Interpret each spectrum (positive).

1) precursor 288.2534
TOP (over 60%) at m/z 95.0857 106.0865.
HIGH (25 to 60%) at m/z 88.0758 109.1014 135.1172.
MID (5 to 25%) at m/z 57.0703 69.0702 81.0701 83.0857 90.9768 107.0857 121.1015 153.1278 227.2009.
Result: Composition C16H34NO3+; not identified further. (p = 1.00). Eluted at 4.8 min.
Peak assignments: 57.0703 C4H9+; 69.0702 C5H9+; 81.0701 C6H9+; 83.0857 C6H11+; 88.0758 C4H10NO+; 95.0857 C7H11+; 106.0865 C4H12NO2+; 107.0857 C8H11+; 109.1014 C8H13+; 121.1015 C9H13+; 135.1172 C10H15+; 153.1278 C10H17O+; 227.2009 C14H27O2+ loss of C2H7NO
Possible structures for C16H33NO3 [M+H]+ (probability): Lauryl diethanolamide, CCCCCCCCCCCC(=O)N(CCO)CCO, p=0.12; N-(1,3-dihydroxy-2-methylpropan-2-yl)dodecanamide, CCCCCCCCCCCC(=O)NC(C)(CO)CO, p=0.03; something else, p=0.85

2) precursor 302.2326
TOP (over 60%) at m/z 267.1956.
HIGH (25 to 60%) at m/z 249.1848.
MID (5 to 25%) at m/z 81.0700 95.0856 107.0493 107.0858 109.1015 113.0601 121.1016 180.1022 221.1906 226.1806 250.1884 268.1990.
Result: Ion C16H32NO4+, likely [M+NH4]+ of C16H28O4; structure open. (p = 0.96). Eluted at 4.5 min.
Peak assignments: 81.0700 C6H9+; 95.0856 C7H11+; 107.0493 C7H7O+; 107.0858 C8H11+; 109.1015 C8H13+; 113.0601 C6H9O2+; 121.1016 C9H13+; 221.1906 C15H25O+ loss of CH7NO3; 226.1806 C13H24NO2+ loss of C3H8O2; 249.1848 C16H25O2+ loss of 2 H2O + NH3; 267.1956 C16H27O3+ loss of H2O + NH3

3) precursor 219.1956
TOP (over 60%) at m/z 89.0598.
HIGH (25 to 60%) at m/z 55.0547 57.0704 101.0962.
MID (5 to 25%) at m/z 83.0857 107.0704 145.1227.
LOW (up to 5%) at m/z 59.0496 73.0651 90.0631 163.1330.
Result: Composition C12H27O3+; not identified further. (p = 1.00). Eluted at 4.9 min.
Peak assignments: 55.0547 C4H7+; 57.0704 C4H9+; 83.0857 C6H11+; 101.0962 C6H13O+; 107.0704 C4H11O3+; 145.1227 C8H17O2+ loss of C4H10O; 163.1330 C8H19O3+ loss of C4H8

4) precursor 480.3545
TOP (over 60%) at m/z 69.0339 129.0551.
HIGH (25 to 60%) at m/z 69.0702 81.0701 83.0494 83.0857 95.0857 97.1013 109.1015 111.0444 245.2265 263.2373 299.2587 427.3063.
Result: Ion C24H50NO8+, likely [M+NH4]+ of C24H46O8; structure open. Likely class: Fatty Acyls. (p = 1.00). Eluted at 4.6 min.
Peak assignments: 69.0339 C4H5O+; 69.0702 C5H9+; 81.0701 C6H9+; 83.0494 C5H7O+; 83.0857 C6H11+; 95.0857 C7H11+; 97.1013 C7H13+; 109.1015 C8H13+; 111.0444 C6H7O2+; 129.0551 C6H9O3+; 245.2265 C18H29+; 263.2373 C18H31O+; 299.2587 C18H35O3+; 427.3063 C24H43O6+ loss of 2 H2O + NH3

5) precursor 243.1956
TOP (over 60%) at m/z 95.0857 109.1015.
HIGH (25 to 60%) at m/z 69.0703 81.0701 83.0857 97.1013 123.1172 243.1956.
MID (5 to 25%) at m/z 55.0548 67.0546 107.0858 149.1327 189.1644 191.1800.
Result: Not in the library, but it fragments like FA 18:2;O offset by -54.0470 = -C4H6. That gives C14H26O3 ([M+H]+). The scaffold is a hypothesis. Eluted at 4.8 min.
Peak assignments: 55.0548 C4H7+; 67.0546 C5H7+; 69.0703 C5H9+; 81.0701 C6H9+; 83.0857 C6H11+; 95.0857 C7H11+; 97.1013 C7H13+; 107.0858 C8H11+; 109.1015 C8H13+; 123.1172 C9H15+; 149.1327 C11H17+ loss of C3H10O3; 189.1644 C14H21+ loss of 3 H2O; 243.1956 precursor

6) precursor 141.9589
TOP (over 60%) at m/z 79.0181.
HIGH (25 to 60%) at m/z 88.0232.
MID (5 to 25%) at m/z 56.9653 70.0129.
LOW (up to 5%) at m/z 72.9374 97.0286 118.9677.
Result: No confident match or formula. Eluted at 4.7 min.

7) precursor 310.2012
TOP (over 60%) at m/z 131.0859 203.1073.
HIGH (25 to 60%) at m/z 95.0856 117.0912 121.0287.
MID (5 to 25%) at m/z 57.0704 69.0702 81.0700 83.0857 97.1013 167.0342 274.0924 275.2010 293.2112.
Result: Ion C17H28NO4+, likely [M+NH4]+ of C17H24O4; structure open. (p = 0.99). Eluted at 4.9 min.
Peak assignments: 57.0704 C4H9+; 69.0702 C5H9+; 81.0700 C6H9+; 83.0857 C6H11+; 95.0856 C7H11+; 97.1013 C7H13+; 117.0912 C6H13O2+; 121.0287 C7H5O2+; 131.0859 C10H11+; 167.0342 C8H7O4+

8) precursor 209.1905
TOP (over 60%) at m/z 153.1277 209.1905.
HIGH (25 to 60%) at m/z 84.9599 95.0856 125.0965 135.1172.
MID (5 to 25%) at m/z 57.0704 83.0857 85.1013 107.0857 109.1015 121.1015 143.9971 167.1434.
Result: Composition C14H25O+; not identified further. (p = 0.97). Eluted at 4.6 min.
Peak assignments: 57.0704 C4H9+; 83.0857 C6H11+; 85.1013 C6H13+; 95.0856 C7H11+; 107.0857 C8H11+; 109.1015 C8H13+; 121.1015 C9H13+ loss of C5H12O; 125.0965 C8H13O+ loss of C6H12; 135.1172 C10H15+ loss of C4H10O; 153.1277 C10H17O+ loss of C4H8; 167.1434 C11H19O+ loss of C3H6; 209.1905 precursor

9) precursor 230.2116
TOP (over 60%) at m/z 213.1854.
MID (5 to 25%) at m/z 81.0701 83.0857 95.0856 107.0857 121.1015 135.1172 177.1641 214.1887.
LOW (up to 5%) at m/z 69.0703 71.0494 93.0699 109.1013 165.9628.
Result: Ion C13H28NO2+, likely [M+NH4]+ of C13H24O2; structure open. Likely class: Organooxygen compounds. (p = 0.95). Eluted at 4.7 min.
Peak assignments: 81.0701 C6H9+; 83.0857 C6H11+; 95.0856 C7H11+; 107.0857 C8H11+; 109.1013 C8H13+; 121.1015 C9H13+; 135.1172 C10H15+ loss of C3H13NO2; 177.1641 C13H21+ loss of 2 H2O + NH3; 213.1854 C13H25O2+ loss of NH3
Possible structures for C13H24O2 [M+NH4]+ (probability): 11-methyldodecane-2,10-dione, CC(=O)CCCCCCCC(=O)C(C)C, p=0.08; tridecane-2,12-dione, CC(=O)CCCCCCCCCC(C)=O, p=0.05; something else, p=0.87

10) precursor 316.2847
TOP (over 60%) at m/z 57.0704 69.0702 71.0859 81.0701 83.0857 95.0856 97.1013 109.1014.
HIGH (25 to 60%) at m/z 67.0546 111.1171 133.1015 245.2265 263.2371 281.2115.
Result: Composition C18H38NO3+; not identified further. (p = 1.00). Eluted at 4.7 min.
Peak assignments: 57.0704 C4H9+; 67.0546 C5H7+; 69.0702 C5H9+; 71.0859 C5H11+; 81.0701 C6H9+; 83.0857 C6H11+; 95.0856 C7H11+; 97.1013 C7H13+; 109.1014 C8H13+; 111.1171 C8H15+; 133.1015 C10H13+; 245.2265 C18H29+ loss of H9NO3; 263.2371 C18H31O+ loss of 2 H2O + NH3

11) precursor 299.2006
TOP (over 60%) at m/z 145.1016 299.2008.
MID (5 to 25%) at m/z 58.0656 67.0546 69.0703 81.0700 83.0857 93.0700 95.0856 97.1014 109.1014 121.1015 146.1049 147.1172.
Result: Composition C20H27O2+; not identified further. (p = 1.00). Eluted at 4.5 min.
Peak assignments: 67.0546 C5H7+; 69.0703 C5H9+; 81.0700 C6H9+; 83.0857 C6H11+; 93.0700 C7H9+; 95.0856 C7H11+; 97.1014 C7H13+; 109.1014 C8H13+; 121.1015 C9H13+; 145.1016 C11H13+; 147.1172 C11H15+; 299.2008 precursor

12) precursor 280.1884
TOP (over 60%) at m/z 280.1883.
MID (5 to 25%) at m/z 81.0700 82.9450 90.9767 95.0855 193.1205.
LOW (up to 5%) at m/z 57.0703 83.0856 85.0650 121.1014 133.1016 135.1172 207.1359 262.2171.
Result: Composition C14H27NNaO3+; not identified further. Another ion of the same compound would help confirm this. (p = 0.98). Eluted at 4.5 min.
Peak assignments: 57.0703 C4H9+; 81.0700 C6H9+; 83.0856 C6H11+; 85.0650 C5H9O+; 95.0855 C7H11+; 121.1014 C9H13+; 133.1016 C10H13+; 135.1172 C10H15+; 193.1205 C10H18NaO2+ loss of C4H9NO; 207.1359 C11H20NaO2+ loss of C3H7NO; 280.1883 precursor

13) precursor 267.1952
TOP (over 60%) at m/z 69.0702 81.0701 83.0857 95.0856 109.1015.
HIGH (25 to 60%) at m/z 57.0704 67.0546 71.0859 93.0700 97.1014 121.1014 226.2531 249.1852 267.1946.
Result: Composition C16H27O3+; not identified further. (p = 0.99). Eluted at 4.7 min.
Peak assignments: 57.0704 C4H9+; 67.0546 C5H7+; 69.0702 C5H9+; 71.0859 C5H11+; 81.0701 C6H9+; 83.0857 C6H11+; 93.0700 C7H9+; 95.0856 C7H11+; 97.1014 C7H13+; 109.1015 C8H13+; 121.1014 C9H13+; 249.1852 C16H25O2+ loss of H2O; 267.1946 precursor

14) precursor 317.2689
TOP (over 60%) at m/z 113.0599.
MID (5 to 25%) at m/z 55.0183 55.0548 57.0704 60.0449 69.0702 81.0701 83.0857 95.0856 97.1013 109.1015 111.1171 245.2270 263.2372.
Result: Ion C18H37O4+, likely [M+H]+ of C18H36O4; structure open. Likely class: Fatty Acyls. (p = 0.97). Eluted at 4.6 min.
Peak assignments: 55.0183 C3H3O+; 55.0548 C4H7+; 57.0704 C4H9+; 69.0702 C5H9+; 81.0701 C6H9+; 83.0857 C6H11+; 95.0856 C7H11+; 97.1013 C7H13+; 109.1015 C8H13+; 111.1171 C8H15+; 113.0599 C6H9O2+; 245.2270 C18H29+ loss of H8O4; 263.2372 C18H31O+ loss of 3 H2O

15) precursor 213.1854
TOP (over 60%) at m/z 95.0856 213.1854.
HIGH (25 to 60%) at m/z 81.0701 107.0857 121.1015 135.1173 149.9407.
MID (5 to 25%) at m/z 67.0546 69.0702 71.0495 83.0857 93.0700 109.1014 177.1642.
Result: Ion C13H25O2+, likely [M+H]+ of C13H24O2; structure open. (p = 0.90). Eluted at 4.6 min.
Peak assignments: 67.0546 C5H7+; 69.0702 C5H9+; 71.0495 C4H7O+; 81.0701 C6H9+; 83.0857 C6H11+; 93.0700 C7H9+; 95.0856 C7H11+; 107.0857 C8H11+; 109.1014 C8H13+; 135.1173 C10H15+ loss of C3H10O2; 177.1642 C13H21+ loss of 2 H2O; 213.1854 precursor

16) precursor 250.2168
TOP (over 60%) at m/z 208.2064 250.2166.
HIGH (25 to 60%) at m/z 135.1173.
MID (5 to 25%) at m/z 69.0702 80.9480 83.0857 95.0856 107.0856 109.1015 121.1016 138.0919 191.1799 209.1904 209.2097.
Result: Composition C16H28NO+; not identified further. (p = 0.99). Eluted at 4.6 min.
Peak assignments: 69.0702 C5H9+; 83.0857 C6H11+; 95.0856 C7H11+; 107.0856 C8H11+; 109.1015 C8H13+; 121.1016 C9H13+; 135.1173 C10H15+; 138.0919 C8H12NO+; 191.1799 C14H23+ loss of C2H5NO; 208.2064 C14H26N+ loss of C2H2O; 209.1904 C14H25O+ loss of C2H3N; 250.2166 precursor

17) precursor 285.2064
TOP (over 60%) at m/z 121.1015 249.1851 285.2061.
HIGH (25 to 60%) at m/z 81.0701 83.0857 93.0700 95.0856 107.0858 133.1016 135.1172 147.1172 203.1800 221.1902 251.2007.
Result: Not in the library, but it fragments like Nephromopsic acid (CCCCCCCCCCCCCC1OC(=O)C(C)C1C(=O)O) offset by -42.0470 = -C3H6. That gives C16H28O4 ([M+H]+). The link is tentative. Eluted at 4.8 min.
Peak assignments: 81.0701 C6H9+; 83.0857 C6H11+; 93.0700 C7H9+; 95.0856 C7H11+; 107.0858 C8H11+; 121.1015 C9H13+; 133.1016 C10H13+; 135.1172 C10H15+; 147.1172 C11H15+; 203.1800 C15H23+ loss of CH6O4; 221.1902 C15H25O+ loss of CH2O2 + H2O; 249.1851 C16H25O2+ loss of 2 H2O; 285.2061 precursor

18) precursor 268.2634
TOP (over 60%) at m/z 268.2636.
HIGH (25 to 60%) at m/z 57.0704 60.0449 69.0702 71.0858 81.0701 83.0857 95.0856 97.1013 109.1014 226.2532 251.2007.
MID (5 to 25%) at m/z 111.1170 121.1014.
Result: Composition C17H34NO+; not identified further. (p = 0.99). Eluted at 5.0 min.
Peak assignments: 57.0704 C4H9+; 60.0449 C2H6NO+; 69.0702 C5H9+; 71.0858 C5H11+; 81.0701 C6H9+; 83.0857 C6H11+; 95.0856 C7H11+; 97.1013 C7H13+; 109.1014 C8H13+; 111.1170 C8H15+; 121.1014 C9H13+; 226.2532 C15H32N+ loss of C2H2O; 268.2636 precursor

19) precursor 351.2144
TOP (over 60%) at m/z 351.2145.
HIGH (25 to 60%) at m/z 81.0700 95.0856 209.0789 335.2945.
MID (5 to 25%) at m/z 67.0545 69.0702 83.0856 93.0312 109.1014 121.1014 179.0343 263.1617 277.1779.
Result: Ion C18H32NaO5+, likely [M+Na]+ of C18H32O5; structure open. (p = 0.90). Eluted at 4.9 min.
Peak assignments: 67.0545 C5H7+; 69.0702 C5H9+; 81.0700 C6H9+; 83.0856 C6H11+; 93.0312 C4H6NaO+; 95.0856 C7H11+; 109.1014 C8H13+; 121.1014 C9H13+; 209.0789 C9H14NaO4+; 263.1617 C14H24NaO3+ loss of C4H8O2; 277.1779 C15H26NaO3+ loss of C3H6O2; 351.2145 precursor

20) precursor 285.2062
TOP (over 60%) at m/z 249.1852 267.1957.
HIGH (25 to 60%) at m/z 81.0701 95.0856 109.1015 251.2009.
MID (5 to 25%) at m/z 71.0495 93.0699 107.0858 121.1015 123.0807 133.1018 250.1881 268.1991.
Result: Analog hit: FA 18:2;O3 | [M+H-H2O]+ | delta -26.0157 | -C2H2. Ion formula C16H29O4+. Treat the relationship as a lead only. Eluted at 4.5 min.
Peak assignments: 71.0495 C4H7O+; 81.0701 C6H9+; 93.0699 C7H9+; 95.0856 C7H11+; 107.0858 C8H11+; 109.1015 C8H13+; 121.1015 C9H13+; 123.0807 C8H11O+; 133.1018 C10H13+; 249.1852 C16H25O2+ loss of 2 H2O; 267.1957 C16H27O3+ loss of H2O

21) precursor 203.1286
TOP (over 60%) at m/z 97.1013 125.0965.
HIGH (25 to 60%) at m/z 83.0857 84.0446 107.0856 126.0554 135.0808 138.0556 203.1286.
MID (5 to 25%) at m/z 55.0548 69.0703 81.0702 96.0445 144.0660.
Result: Composition C10H19O4+; not identified further. May be an in-source fragment. (p = 0.90). Eluted at 4.5 min.
Peak assignments: 55.0548 C4H7+; 69.0703 C5H9+; 81.0702 C6H9+; 83.0857 C6H11+; 97.1013 C7H13+; 107.0856 C8H11+ loss of C2H8O4; 125.0965 C8H13O+ loss of C2H6O3; 135.0808 C9H11O+ loss of CH8O3; 203.1286 precursor

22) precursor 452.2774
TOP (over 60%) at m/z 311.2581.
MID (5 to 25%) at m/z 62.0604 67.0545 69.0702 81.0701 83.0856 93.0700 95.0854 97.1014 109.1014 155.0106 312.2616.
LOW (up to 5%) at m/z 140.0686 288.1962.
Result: Lipid: LPE 16:1 (C21H42NO7P, [M+H]+). Eluted at 4.9 min.
Peak assignments: 62.0604 C2H8NO+; 67.0545 C5H7+; 69.0702 C5H9+; 81.0701 C6H9+; 83.0856 C6H11+; 93.0700 C7H9+; 95.0854 C7H11+; 97.1014 C7H13+; 109.1014 C8H13+; 155.0106 C3H8O5P+; 311.2581 C19H35O3+

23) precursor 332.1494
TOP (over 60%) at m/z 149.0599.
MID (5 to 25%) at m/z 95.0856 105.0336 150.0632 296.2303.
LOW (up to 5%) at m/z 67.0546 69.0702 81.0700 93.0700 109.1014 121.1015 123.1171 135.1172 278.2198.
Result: [M+NH4]+ of C18H18O5: Diethylene glycol dibenzoate, O=C(OCCOCCOC(=O)c1ccccc1)c1ccccc1. Likely class: Benzene and substituted derivatives. (p = 0.93). Eluted at 5.0 min.
Peak assignments: 81.0700 C6H9+; 95.0856 C7H11+; 105.0336 C7H5O+ benzoyl; 149.0599 C9H9O2+ (*CCOC(=O)c1ccccc1)
Possible structures for C18H18O5 [M+NH4]+ (probability): Diethylene glycol dibenzoate, O=C(OCCOCCOC(=O)c1ccccc1)c1ccccc1, p=0.93; something else, p=0.07

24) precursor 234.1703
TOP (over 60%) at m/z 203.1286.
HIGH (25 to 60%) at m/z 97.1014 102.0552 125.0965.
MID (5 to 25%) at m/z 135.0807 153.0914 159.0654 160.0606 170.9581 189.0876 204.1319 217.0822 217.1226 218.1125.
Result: Composition C11H24NO4+; not identified further. (p = 1.00). Eluted at 4.5 min.
Peak assignments: 97.1014 C7H13+; 125.0965 C8H13O+; 135.0807 C9H11O+ loss of C2H13NO3; 153.0914 C9H13O2+ loss of C2H11NO2; 203.1286 C10H19O4+ loss of CH5N

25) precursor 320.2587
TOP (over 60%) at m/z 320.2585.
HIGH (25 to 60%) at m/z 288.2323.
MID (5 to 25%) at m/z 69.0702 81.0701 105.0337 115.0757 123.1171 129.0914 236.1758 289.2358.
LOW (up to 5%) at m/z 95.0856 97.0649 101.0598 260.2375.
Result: Composition C20H34NO2+; not identified further. (p = 0.95). Eluted at 4.6 min.
Peak assignments: 69.0702 C5H9+; 81.0701 C6H9+; 95.0856 C7H11+; 97.0649 C6H9O+; 101.0598 C5H9O2+; 105.0337 C7H5O+; 115.0757 C6H11O2+; 123.1171 C9H15+; 129.0914 C7H13O2+; 260.2375 C18H30N+ loss of C2H4O2; 288.2323 C19H30NO+ loss of CH4O; 320.2585 precursor

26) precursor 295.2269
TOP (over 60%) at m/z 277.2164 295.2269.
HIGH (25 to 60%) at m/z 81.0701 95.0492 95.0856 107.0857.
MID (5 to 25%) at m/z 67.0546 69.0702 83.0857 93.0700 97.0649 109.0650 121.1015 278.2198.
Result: Composition C18H31O3+; not identified further. (p = 1.00). Eluted at 5.0 min.
Peak assignments: 67.0546 C5H7+; 69.0702 C5H9+; 81.0701 C6H9+; 83.0857 C6H11+; 93.0700 C7H9+; 95.0492 C6H7O+; 95.0856 C7H11+; 97.0649 C6H9O+; 107.0857 C8H11+; 109.0650 C7H9O+; 121.1015 C9H13+; 277.2164 C18H29O2+ loss of H2O; 295.2269 precursor

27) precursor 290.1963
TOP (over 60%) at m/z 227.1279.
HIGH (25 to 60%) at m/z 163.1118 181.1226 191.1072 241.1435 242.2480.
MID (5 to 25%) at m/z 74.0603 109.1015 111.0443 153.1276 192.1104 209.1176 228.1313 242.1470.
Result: Composition C14H28NO5+; not identified further. (p = 1.00). Eluted at 4.5 min.
Peak assignments: 109.1015 C8H13+; 111.0443 C6H7O2+; 153.1276 C10H17O+; 163.1118 C11H15O+; 181.1226 C11H17O2+; 191.1072 C12H15O2+ loss of C2H13NO3; 209.1176 C12H17O3+ loss of C2H11NO2; 227.1279 C12H19O4+ loss of C2H9NO; 241.1435 C13H21O4+ loss of CH7NO

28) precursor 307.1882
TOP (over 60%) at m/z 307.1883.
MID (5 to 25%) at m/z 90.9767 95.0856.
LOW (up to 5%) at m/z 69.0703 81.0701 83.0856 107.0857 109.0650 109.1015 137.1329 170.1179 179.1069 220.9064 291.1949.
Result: Composition C16H28NaO4+; not identified further. Another ion of the same compound would help confirm this. (p = 0.98). Eluted at 4.9 min.
Peak assignments: 69.0703 C5H9+; 81.0701 C6H9+; 83.0856 C6H11+; 95.0856 C7H11+; 107.0857 C8H11+; 109.0650 C7H9O+; 109.1015 C8H13+; 137.1329 C10H17+; 179.1069 C11H15O2+; 307.1883 precursor

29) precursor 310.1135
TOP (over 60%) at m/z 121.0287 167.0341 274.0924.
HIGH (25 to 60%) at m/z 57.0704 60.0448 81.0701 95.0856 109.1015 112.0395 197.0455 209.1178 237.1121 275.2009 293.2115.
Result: Ion C11H20NO9+, likely [M+H]+ of C11H19NO9; structure open. (p = 0.98). Eluted at 4.7 min.
Peak assignments: 57.0704 C4H9+; 60.0448 C2H6NO+; 81.0701 C6H9+; 95.0856 C7H11+; 109.1015 C8H13+; 112.0395 C5H6NO2+; 121.0287 C7H5O2+; 167.0341 C8H7O4+; 197.0455 C9H9O5+; 274.0924 C11H16NO7+ loss of 2 H2O
Possible structures for C11H19NO9 [M+H]+ (probability): N-acetylneuraminate, CC(=O)NC1C(O)CC(O)(C(=O)O)OC1C(O)C(O)CO, p=0.09; Aceneuramic acid, CC(=O)NC(C(O)CC(=O)C(=O)O)C(O)C(O)C(O)CO, p=0.05; CC(=O)NC1C(O)CC2(OC1C(O)C(O)CO)OC2(O)O, p=0.04; something else, p=0.82

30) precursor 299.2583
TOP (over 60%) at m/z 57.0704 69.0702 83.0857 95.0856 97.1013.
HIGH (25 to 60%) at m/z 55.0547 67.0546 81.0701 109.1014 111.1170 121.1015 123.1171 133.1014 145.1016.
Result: Composition C18H35O3+; not identified further. (p = 1.00). Eluted at 4.6 min.
Peak assignments: 55.0547 C4H7+; 57.0704 C4H9+; 67.0546 C5H7+; 69.0702 C5H9+; 81.0701 C6H9+; 83.0857 C6H11+; 95.0856 C7H11+; 97.1013 C7H13+; 109.1014 C8H13+; 111.1170 C8H15+; 121.1015 C9H13+; 123.1171 C9H15+; 133.1014 C10H13+; 145.1016 C11H13+

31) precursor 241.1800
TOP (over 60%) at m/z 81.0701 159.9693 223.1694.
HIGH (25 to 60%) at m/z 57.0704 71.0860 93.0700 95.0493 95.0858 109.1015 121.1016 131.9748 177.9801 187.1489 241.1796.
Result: Composition C14H25O3+; not identified further. (p = 1.00). Eluted at 4.5 min.
Peak assignments: 57.0704 C4H9+; 71.0860 C5H11+; 81.0701 C6H9+; 93.0700 C7H9+; 95.0493 C6H7O+; 95.0858 C7H11+; 109.1015 C8H13+; 121.1016 C9H13+; 187.1489 C14H19+ loss of 3 H2O; 223.1694 C14H23O2+ loss of H2O; 241.1796 precursor

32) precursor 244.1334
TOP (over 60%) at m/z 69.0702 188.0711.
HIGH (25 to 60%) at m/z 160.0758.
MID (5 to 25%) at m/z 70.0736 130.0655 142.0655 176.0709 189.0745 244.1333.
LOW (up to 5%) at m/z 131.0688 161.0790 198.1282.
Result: Ion C15H18NO2+, likely [M+H]+ of C15H17NO2; structure open. (p = 0.99). Eluted at 4.4 min.
Peak assignments: 69.0702 C5H9+; 130.0655 C9H8N+; 142.0655 C10H8N+; 160.0758 C10H10NO+ loss of C5H8O; 176.0709 C10H10NO2+ loss of C5H8; 188.0711 C11H10NO2+ loss of C4H8; 244.1333 precursor
Possible structures for C15H17NO2 [M+H]+ (probability): Monaprenylindole A, CC(C)=CCc1ccc2c(CC(=O)O)c[nH]c2c1, p=0.10; CC(C)=CCOC(=O)Cc1c[nH]c2ccccc12 (in silico), p=0.06; something else, p=0.84

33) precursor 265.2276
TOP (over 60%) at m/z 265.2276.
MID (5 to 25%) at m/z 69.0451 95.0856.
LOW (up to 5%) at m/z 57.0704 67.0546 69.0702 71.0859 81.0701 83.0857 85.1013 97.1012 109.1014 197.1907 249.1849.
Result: Ion C16H29N2O+, likely [M+H]+ of C16H28N2O; structure open. (p = 0.86). Eluted at 4.6 min.
Peak assignments: 57.0704 C4H9+; 67.0546 C5H7+; 69.0451 C3H5N2+; 69.0702 C5H9+; 71.0859 C5H11+; 81.0701 C6H9+; 83.0857 C6H11+; 85.1013 C6H13+; 95.0856 C7H11+; 97.1012 C7H13+; 109.1014 C8H13+; 197.1907 C13H25O+ loss of C3H4N2; 265.2276 precursor
Possible structures for C16H28N2O [M+H]+ (probability): CCCCCCCCCCC(=O)CCn1ccnc1 (in silico), p=0.09; 1-imidazol-1-yltridecan-1-one, CCCCCCCCCCCCC(=O)n1ccnc1, p=0.09; something else, p=0.82

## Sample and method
Organism: Mus musculus
Instrument: Q Exactive
Time: 10 weeks
Material: blood plasma
Title: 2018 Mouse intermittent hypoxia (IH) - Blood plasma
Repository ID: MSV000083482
